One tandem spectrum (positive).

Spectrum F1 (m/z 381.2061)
381.2057	440	C24H29O4+ precursor
349.2010	390
247.1322	200	C15H19O3+
229.1222	745	C15H17O2+
219.1375	227	C14H19O2+
215.1066	812	C14H15O2+
211.1117	295	C15H15O+
205.1223	201	C13H17O2+
197.0961	240	C14H13O+
191.1066	541	C12H15O2+
187.1117	664	C13H15O+
185.0960	288	C13H13O+
181.0859	735	C10H13O3+
175.0753	313	C11H11O2+
173.0961	557	C12H13O+
169.1010	293	C13H13+
159.1168	260	C12H15+
159.0804	247	C11H11O+
157.1011	202	C12H13+
153.0910	999	C9H13O2+
151.1117	239	C10H15O+
145.1011	540
135.0804	305
133.1012	253
125.0962	253	C8H13O+
123.0806	243
121.0649	408	C8H9O+
119.0857	248	C9H11+
111.0807	543	C7H11O+
109.1015	266	C8H13+
109.0650	288	C7H9O+
107.0859	326	C8H11+
105.0702	209	C8H9+
95.0496	461	C6H7O+
93.0704	242	C7H9+
83.0497	291	C5H7O+
Annotation: Tentative composition C24H29O4+. tR 9.8 min.

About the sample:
Source given for the study: Bacillariophyta
MS platform: Q Exactive
Preparation in this study: Culture extracts concentrated by PPL solid-phase extraction; analysed on a Q Exactive LC-MS.
Extract: PPL solid-phase extraction
Dataset: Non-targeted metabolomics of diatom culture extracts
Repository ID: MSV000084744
